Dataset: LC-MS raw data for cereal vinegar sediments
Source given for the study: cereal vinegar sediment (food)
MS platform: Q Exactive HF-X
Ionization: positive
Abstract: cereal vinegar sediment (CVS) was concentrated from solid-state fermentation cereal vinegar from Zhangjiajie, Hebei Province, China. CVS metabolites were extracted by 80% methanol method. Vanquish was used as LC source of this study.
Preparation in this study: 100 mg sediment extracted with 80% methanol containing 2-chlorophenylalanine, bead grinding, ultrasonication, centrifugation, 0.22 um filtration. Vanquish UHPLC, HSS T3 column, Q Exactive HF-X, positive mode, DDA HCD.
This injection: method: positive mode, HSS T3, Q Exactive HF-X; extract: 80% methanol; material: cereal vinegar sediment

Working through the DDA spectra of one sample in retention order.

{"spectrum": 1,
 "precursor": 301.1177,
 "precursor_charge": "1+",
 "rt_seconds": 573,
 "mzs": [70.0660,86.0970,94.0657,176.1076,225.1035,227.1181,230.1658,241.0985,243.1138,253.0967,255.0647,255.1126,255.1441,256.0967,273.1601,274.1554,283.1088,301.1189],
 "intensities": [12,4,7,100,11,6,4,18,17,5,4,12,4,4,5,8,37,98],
 "annotation": ["C4H8N+","","C6H8N+","C11H14NO+","C14H13N2O+ (loss of C2H4O3)","C14H15N2O+ (loss of C2H2O3)","","C14H13N2O2+ (loss of C2H4O2)","C14H15N2O2+ (loss of C2H2O2)","","","","","","","","C16H15N2O3+ (loss of H2O)","C16H17N2O4+ (precursor)"]}
Annotation: Tentative composition C16H17N2O4+.

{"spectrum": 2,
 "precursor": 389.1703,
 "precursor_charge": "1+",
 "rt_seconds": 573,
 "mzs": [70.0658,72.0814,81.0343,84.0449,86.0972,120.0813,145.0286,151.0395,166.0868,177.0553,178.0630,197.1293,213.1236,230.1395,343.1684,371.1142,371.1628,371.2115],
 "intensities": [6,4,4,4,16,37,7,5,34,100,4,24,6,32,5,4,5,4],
 "annotation": ["C4H8N+","C4H10N+","C5H5O+","C4H6NO+","C5H12N+","C8H10N+","C9H5O2+","C8H7O3+","C9H12NO2+","C10H9O3+","","C10H17N2O2+","C10H17N2O3+","C11H20NO4+","","","C20H23N2O5+ (loss of H2O)",""]}
Annotation: Ion C20H25N2O6+, likely [M+H]+ of C20H24N2O6; structure open.

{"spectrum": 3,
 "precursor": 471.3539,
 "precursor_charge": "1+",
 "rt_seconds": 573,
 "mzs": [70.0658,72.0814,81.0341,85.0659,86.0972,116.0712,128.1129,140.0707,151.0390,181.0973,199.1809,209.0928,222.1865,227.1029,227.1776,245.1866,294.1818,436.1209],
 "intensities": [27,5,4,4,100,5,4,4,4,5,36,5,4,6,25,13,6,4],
 "annotation": ["C4H8N+","C4H10N+","C5H5O+","C5H9O+","C5H12N+","C5H10NO2+","","","C8H7O3+","C9H13N2O2+","C11H23N2O+","C10H13N2O3+","","C10H15N2O4+","","C12H25N2O3+","",""]}
Annotation: Ion C24H47N4O5+, likely [M+H]+ of C24H46N4O5; structure open.

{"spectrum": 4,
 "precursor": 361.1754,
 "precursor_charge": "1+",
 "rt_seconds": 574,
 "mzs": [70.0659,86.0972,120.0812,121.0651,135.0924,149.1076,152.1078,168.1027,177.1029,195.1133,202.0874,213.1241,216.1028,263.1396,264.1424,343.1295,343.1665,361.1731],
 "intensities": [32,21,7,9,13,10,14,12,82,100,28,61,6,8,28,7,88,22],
 "annotation": ["C4H8N+","C5H12N+","C8H10N+","C8H9O+","C8H11N2+","C9H13N2+","C9H14NO+","C9H14NO2+","C10H13N2O+","C10H15N2O2+","C12H12NO2+","C10H17N2O3+","C13H14NO2+","C14H19N2O3+ (loss of C5H6O2)","","","C19H23N2O4+ (loss of H2O)","C19H25N2O5+ (precursor)"]}
Annotation: Ion C19H25N2O5+, likely [M+H]+ of C19H24N2O5; structure open. Likely class: Carboxylic acids and derivatives.

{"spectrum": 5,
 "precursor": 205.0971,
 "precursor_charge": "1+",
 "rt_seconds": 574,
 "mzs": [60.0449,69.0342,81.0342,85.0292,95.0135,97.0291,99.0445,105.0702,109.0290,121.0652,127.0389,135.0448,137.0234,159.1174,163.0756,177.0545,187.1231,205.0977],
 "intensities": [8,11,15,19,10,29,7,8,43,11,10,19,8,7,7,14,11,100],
 "annotation": ["C2H6NO+","C4H5O+","C5H5O+","C4H5O2+","C5H3O2+","C5H5O2+","C5H7O2+","C8H9+","C6H5O2+ (loss of C5H8N2)","C8H9O+ (loss of C3H4N2O)","","C8H7O2+ (loss of C3H6N2)","","","C10H11O2+ (loss of CH2N2)","","","C11H13N2O2+ (precursor)"]}
Annotation: Ion formula C11H13N2O2+; adduct and structure open.

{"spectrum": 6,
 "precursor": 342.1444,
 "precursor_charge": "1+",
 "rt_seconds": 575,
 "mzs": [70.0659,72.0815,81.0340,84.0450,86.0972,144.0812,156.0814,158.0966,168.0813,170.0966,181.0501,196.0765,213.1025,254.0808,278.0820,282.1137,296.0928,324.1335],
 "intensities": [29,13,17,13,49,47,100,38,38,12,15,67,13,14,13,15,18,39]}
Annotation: Unassigned.

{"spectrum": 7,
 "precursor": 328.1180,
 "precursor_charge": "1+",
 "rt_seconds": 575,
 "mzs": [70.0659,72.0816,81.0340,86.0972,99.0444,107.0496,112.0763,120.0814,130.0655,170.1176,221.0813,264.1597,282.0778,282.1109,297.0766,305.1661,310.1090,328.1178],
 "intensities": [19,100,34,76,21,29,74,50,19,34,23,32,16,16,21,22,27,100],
 "annotation": ["C4H8N+","C4H10N+","C5H5O+","","C5H7O2+","C7H7O+","C6H10NO+","C8H10N+","C9H8N+","","C12H13O4+","","C16H12NO4+ (loss of C2H6O)","","C17H13O5+ (loss of CH5N)","","C18H16NO4+ (loss of H2O)","C18H18NO5+ (precursor)"]}
Annotation: C18H18NO5+ fits the precursor and fragments; [M+H]+ of C18H17NO5. Structure not assigned.

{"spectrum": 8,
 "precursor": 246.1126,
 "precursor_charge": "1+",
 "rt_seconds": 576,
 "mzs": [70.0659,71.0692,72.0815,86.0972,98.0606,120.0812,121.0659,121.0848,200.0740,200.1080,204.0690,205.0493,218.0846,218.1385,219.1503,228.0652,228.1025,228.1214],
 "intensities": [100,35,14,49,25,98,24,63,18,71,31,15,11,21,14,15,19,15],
 "annotation": ["C4H8N+","","C4H10N+","","C5H8NO+","C8H10N+","C8H9O+","","","C13H14NO+ (loss of CH2O2)","","","","","","","C14H14NO2+ (loss of H2O)",""]}
Annotation: Ion formula C14H16NO3+; adduct and structure open.

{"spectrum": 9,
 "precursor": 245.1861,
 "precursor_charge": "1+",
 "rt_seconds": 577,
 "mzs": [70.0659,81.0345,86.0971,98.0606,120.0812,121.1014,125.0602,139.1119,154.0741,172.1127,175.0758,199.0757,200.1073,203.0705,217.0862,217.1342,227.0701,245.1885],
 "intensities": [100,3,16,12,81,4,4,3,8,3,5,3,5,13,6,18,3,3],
 "annotation": ["C4H8N+","","C5H12N+","C5H8NO+","C8H10N+","","C7H9O2+","","","","","","","","","","","C12H25N2O3+ (precursor)"]}
Annotation: Ion C12H25N2O3+, likely [M+H]+ of C12H24N2O3; structure open. Likely class: Carboxylic acids and derivatives.
Chance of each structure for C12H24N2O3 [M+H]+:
  Isoleucylisoleucine, CCC(C)C(N)C(=O)NC(C(=O)O)C(C)CC (0.08)
  H-Leu-Ile-OH, CCC(C)C(NC(=O)C(N)CC(C)C)C(=O)O (0.06)
  Leucylleucine, CC(C)CC(N)C(=O)NC(CC(C)C)C(=O)O (0.05)
  H-Ile-Leu-OH, CCC(C)C(N)C(=O)NC(CC(C)C)C(=O)O (0.04)
  none of these (0.77)

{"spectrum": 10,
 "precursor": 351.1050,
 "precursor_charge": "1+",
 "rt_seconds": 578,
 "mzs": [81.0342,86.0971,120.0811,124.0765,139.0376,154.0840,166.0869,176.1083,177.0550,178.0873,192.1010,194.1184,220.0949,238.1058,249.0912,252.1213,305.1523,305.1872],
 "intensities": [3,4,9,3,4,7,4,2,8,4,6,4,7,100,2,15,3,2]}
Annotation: No confident match or formula.

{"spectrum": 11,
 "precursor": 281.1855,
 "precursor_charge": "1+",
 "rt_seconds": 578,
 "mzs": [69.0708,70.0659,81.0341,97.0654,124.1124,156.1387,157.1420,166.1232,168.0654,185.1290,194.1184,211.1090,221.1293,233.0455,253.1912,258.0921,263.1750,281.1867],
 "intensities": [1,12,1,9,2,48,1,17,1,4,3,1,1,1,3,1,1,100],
 "annotation": ["","C4H8N+","","C6H9O+","","C9H18NO+","","C10H16NO+","","C9H17N2O2+ (loss of C6H8O)","C11H16NO2+ (loss of C4H9NO)","","","","","","","C15H25N2O3+ (precursor)"]}
Annotation: Ion C15H25N2O3+, likely [M+H]+ of C15H24N2O3; structure open. Likely class: Carboxylic acids and derivatives.

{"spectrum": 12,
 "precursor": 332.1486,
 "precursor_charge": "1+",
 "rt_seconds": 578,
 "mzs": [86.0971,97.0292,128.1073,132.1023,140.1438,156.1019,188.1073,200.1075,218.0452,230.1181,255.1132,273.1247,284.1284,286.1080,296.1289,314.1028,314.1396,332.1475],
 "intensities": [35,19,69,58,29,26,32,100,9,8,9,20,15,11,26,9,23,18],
 "annotation": ["C5H12N+","C5H5O2+","C7H14NO+","C6H14NO2+","","C8H14NO2+","C12H14NO+","C13H14NO+","C11H8NO4+","C14H16NO2+","","","C17H18NO3+ (loss of CH4O2)","C16H16NO4+ (loss of C2H6O)","C18H18NO3+ (loss of 2 H2O)","","C18H20NO4+ (loss of H2O)","C18H22NO5+ (precursor)"]}
Annotation: Ion C18H22NO5+, likely [M+H]+ of C18H21NO5; structure open.

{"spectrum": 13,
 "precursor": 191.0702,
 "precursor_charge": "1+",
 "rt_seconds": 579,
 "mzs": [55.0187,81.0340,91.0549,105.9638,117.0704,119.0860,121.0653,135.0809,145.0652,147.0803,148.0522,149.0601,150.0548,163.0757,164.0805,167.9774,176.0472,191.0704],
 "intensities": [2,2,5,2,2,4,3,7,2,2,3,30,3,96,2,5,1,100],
 "annotation": ["","","C7H7+","","","","","C9H11O+ (loss of C2O2)","","","","C9H9O2+ (loss of C2H2O)","","C10H11O2+ (loss of CO)","","","","C11H11O3+ (precursor)"]}
Annotation: Ion formula C11H11O3+; adduct and structure open.

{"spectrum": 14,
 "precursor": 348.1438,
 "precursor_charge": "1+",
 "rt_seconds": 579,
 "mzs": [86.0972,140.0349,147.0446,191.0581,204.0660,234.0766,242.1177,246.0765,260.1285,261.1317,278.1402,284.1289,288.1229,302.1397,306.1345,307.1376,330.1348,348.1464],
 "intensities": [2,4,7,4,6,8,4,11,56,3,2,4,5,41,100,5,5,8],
 "annotation": ["","C6H6NO3+","C9H7O2+","","C11H10NO3+","C12H12NO4+","C15H16NO2+","C13H12NO4+","C15H18NO3+ (loss of C3H4O3)","","","","","C17H20NO4+ (loss of CH2O2)","C16H20NO5+ (loss of C2H2O)","","C18H20NO5+ (loss of H2O)","C18H22NO6+ (precursor)"]}
Annotation: Ion C18H22NO6+, likely [M+H]+ of C18H21NO6; structure open.

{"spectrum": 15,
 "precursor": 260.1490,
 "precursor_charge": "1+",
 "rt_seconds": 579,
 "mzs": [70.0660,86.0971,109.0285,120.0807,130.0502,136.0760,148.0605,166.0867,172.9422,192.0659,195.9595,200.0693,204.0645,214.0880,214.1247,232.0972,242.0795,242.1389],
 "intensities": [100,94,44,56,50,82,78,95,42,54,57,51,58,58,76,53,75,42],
 "annotation": ["C4H8N+","C5H12N+","C6H5O2+","C8H10N+","C5H8NO3+","C8H10NO+","C5H10NO4+","C9H12NO2+ (loss of C3H10O3)","","","","C9H12O5+•","","","","","","C12H20NO4+ (loss of H2O)"]}
Annotation: Ion formula C12H22NO5+; adduct and structure open.
Chance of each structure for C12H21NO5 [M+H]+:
  Celgosivir, CCCC(=O)OC1CN2CCC(O)C2C(O)C1O (0.24)
  none of these (0.76)

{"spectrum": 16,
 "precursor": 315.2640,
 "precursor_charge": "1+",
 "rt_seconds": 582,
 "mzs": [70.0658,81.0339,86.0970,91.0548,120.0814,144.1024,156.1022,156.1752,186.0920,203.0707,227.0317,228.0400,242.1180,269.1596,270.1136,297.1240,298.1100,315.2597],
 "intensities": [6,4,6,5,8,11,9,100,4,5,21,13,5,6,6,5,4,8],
 "annotation": ["C4H8N+","C5H5O+","C5H12N+","C7H7+","C8H10N+","C7H14NO2+","C8H14NO2+","C10H22N+","","","","","","","","","",""]}
Annotation: Ion C17H35N2O3+, likely [M+H]+ of C17H34N2O3; structure open. Likely class: Carboxylic acids and derivatives.

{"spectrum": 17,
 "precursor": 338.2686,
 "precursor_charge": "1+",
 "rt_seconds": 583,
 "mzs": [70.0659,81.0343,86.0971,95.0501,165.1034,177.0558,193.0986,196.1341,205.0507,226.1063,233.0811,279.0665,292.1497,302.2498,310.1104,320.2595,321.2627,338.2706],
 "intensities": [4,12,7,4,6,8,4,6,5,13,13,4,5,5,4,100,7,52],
 "annotation": ["C4H8N+","C5H5O+","C5H12N+","C6H7O+","","","","C11H18NO2+","","","","","","C20H32NO+ (loss of 2 H2O)","","C20H34NO2+ (loss of H2O)","","C20H36NO3+ (precursor)"]}
Annotation: Ion C20H36NO3+, likely [M+H]+ of C20H35NO3; structure open.

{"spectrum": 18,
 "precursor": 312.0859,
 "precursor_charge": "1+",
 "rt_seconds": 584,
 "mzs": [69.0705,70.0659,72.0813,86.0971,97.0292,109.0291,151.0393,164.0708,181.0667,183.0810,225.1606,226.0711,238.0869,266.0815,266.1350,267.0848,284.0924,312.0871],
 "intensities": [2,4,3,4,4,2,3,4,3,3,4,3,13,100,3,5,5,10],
 "annotation": ["","","","","C5H5O2+","","","C9H10NO2+","","","","","C15H12NO2+ (loss of C2H2O3)","C16H12NO3+ (loss of CH2O2)","","","C16H14NO4+ (loss of CO)","C17H14NO5+ (precursor)"]}
Annotation: Ion C17H14NO5+, likely [M+H]+ of C17H13NO5; structure open.

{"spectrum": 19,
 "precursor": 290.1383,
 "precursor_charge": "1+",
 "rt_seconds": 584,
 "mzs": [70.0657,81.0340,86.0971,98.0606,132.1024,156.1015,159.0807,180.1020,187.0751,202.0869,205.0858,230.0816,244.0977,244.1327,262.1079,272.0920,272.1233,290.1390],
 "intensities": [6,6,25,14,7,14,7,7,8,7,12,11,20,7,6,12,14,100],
 "annotation": ["C4H8N+","C5H5O+","C5H12N+","C5H8NO+","C6H14NO2+","","C11H11O+","C10H14NO2+","","C12H12NO2+ (loss of C4H8O2)","","C13H12NO3+ (loss of C3H8O)","C14H14NO3+ (loss of C2H6O)","","C14H16NO4+ (loss of C2H4)","","","C16H20NO4+ (precursor)"]}
Annotation: Ion formula C16H20NO4+; adduct and structure open.

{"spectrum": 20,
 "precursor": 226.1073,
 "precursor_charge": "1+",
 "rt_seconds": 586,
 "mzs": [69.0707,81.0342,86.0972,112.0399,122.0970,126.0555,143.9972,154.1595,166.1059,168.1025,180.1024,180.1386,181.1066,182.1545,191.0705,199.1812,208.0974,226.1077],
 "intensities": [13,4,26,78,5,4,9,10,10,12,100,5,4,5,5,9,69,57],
 "annotation": ["C5H9+","C5H5O+","C5H12N+","C5H6NO2+","C8H12N+","","","","","C9H14NO2+ (loss of C2H2O2)","C10H14NO2+ (loss of CH2O2)","","","","C11H11O3+ (loss of H2O + NH3)","","C11H14NO3+ (loss of H2O)","C11H16NO4+ (precursor)"]}
Annotation: Ion C11H16NO4+, likely [M+H]+ of C11H15NO4; structure open.

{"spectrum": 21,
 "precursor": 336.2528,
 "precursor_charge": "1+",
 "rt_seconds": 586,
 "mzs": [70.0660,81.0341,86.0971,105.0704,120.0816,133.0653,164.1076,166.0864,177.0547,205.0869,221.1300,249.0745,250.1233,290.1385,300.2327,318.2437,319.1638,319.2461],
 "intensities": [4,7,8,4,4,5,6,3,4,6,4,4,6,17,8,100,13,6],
 "annotation": ["C4H8N+","C5H5O+","C5H12N+","","C8H10N+","C9H9O+","C10H14NO+","","C10H9O3+","","","","","","C20H30NO+ (loss of 2 H2O)","C20H32NO2+ (loss of H2O)","",""]}
Annotation: Ion C20H34NO3+, likely [M+H]+ of C20H33NO3; structure open.

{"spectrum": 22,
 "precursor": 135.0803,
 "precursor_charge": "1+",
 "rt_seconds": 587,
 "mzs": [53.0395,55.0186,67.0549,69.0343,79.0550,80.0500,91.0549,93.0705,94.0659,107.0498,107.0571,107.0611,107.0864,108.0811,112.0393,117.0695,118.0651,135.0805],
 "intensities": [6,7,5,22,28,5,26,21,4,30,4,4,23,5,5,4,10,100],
 "annotation": ["C4H5+ (loss of C5H6O)","C3H3O+ (loss of C6H8)","C5H7+ (loss of C4H4O)","C4H5O+ (loss of C5H6)","C6H7+ (loss of C3H4O)","","C7H7+ (loss of C2H4O)","C7H9+ (loss of C2H2O)","","C7H7O+ (loss of C2H4)","","","C8H11+ (loss of CO)","","","C9H9+ (loss of H2O)","","C9H11O+ (precursor)"]}
Annotation: Ion formula C9H11O+; adduct and structure open.

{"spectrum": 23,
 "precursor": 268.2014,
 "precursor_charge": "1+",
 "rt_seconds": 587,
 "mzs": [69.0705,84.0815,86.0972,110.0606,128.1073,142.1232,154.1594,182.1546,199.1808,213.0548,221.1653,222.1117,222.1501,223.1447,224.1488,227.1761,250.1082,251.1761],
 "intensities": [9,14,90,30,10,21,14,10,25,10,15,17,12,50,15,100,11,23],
 "annotation": ["C5H9+","C5H10N+","C5H12N+","C6H8NO+","C7H14NO+","C8H16NO+","C10H20N+","C11H20NO+ (loss of C3H6N2O)","C11H23N2O+ (loss of C3H3NO)","","C13H21N2O+ (loss of CH5NO)","","C13H20NO2+ (loss of CH6N2)","C12H19N2O2+ (loss of C2H7N)","","C12H23N2O2+ (loss of C2H3N)","","C14H23N2O2+ (loss of NH3)"]}
Annotation: Ion formula C14H26N3O2+; adduct and structure open.

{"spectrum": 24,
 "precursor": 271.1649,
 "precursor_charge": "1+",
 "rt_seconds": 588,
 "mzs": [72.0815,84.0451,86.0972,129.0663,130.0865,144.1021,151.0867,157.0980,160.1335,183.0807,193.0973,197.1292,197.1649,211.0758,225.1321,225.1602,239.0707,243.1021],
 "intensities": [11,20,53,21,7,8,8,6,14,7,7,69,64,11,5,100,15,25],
 "annotation": ["C4H10N+","C4H6NO+","C5H12N+","C5H9N2O2+","C6H12NO2+","C7H14NO2+","C8H11N2O+","C7H13N2O2+","C8H18NO2+","","C10H13N2O2+ (loss of C3H10O2)","C10H17N2O2+ (loss of C3H6O2)","C11H21N2O+ (loss of C2H2O3)","","","C12H21N2O2+ (loss of CH2O2)","",""]}
Annotation: Ion formula C13H23N2O4+; adduct and structure open. Likely class: Carboxylic acids and derivatives.

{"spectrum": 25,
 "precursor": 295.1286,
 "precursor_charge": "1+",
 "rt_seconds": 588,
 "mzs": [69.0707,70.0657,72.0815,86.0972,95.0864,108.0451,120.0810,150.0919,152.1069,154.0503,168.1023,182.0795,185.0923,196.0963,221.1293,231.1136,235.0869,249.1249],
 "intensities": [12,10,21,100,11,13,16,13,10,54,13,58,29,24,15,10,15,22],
 "annotation": ["C5H9+","C4H8N+","C4H10N+","C5H12N+","C7H11+","C6H6NO+","C8H10N+","C9H12NO+","C9H14NO+","C7H8NO3+","C9H14NO2+","","C8H13N2O3+","","C12H17N2O2+ (loss of C2H2O3)","C13H15N2O2+ (loss of CH2O2 + H2O)","","C13H17N2O3+ (loss of CH2O2)"]}
Annotation: Ion C14H19N2O5+, likely [M+H]+ of C14H18N2O5; structure open. Likely class: Carboxylic acids and derivatives.

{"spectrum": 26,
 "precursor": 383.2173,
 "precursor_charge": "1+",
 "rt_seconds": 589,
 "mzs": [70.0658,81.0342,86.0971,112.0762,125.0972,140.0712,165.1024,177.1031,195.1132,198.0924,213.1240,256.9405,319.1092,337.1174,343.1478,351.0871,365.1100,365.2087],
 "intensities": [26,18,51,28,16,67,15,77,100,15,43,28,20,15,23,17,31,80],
 "annotation": ["C4H8N+","C5H5O+","C5H12N+","C6H10NO+","C8H13O+","C7H10NO2+","C9H13N2O+","C10H13N2O+","C10H15N2O2+","C13H12NO+","C10H17N2O3+","","","","","","","C19H29N2O5+ (loss of H2O)"]}
Annotation: Ion C19H31N2O6+, likely [M+H]+ of C19H30N2O6; structure open.

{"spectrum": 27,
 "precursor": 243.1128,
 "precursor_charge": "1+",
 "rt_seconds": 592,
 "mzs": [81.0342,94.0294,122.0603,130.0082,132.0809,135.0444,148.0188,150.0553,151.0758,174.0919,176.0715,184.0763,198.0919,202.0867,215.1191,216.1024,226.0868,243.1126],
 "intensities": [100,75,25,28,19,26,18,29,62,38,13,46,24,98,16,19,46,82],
 "annotation": ["C5H5O+","C5H4NO+","C7H8NO+","","C9H10N+","C8H7O2+","","C8H8NO2+ (loss of C6H7N)","C9H11O2+ (loss of C5H4N2)","C11H12NO+ (loss of C3H3NO)","C10H10NO2+ (loss of C4H5N)","C12H10NO+ (loss of C2H5NO)","C13H12NO+ (loss of CH3NO)","C12H12NO2+ (loss of C2H3N)","C13H15N2O+ (loss of CO)","C13H14NO2+ (loss of HCN)","C14H12NO2+ (loss of NH3)","C14H15N2O2+ (precursor)"]}
Annotation: Precursor ion composition C14H15N2O2+; no structure assigned.

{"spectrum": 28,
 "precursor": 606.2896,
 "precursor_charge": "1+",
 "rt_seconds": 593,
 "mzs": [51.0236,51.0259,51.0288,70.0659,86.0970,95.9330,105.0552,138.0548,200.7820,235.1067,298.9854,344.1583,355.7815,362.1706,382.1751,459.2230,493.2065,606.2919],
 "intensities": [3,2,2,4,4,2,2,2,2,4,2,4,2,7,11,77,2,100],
 "annotation": ["","","","C4H8N+","C5H12N+","","","","","C10H16N2NaO3+","","","","C16H25N3NaO5+","","C21H32N4NaO6+","","C30H41N5NaO7+ (precursor)"]}
Annotation: Ion C30H41N5NaO7+, likely [M+Na]+ of C30H41N5O7; structure open. Likely class: Polypeptides.

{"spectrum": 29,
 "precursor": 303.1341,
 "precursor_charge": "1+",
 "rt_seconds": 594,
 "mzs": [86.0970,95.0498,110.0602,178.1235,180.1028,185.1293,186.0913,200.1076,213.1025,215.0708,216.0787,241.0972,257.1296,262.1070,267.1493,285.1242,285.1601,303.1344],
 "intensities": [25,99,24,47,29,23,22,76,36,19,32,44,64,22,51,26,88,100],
 "annotation": ["C5H12N+","C6H7O+","C6H8NO+","C11H16NO+","C10H14NO2+","","C12H12NO+","C13H14NO+","C13H13N2O+ (loss of C3H6O3)","C13H11O3+ (loss of C3H8N2O)","C13H12O3+•","","C15H17N2O2+ (loss of CH2O2)","","","C16H17N2O3+ (loss of H2O)","","C16H19N2O4+ (precursor)"]}
Annotation: Ion formula C16H19N2O4+; adduct and structure open.
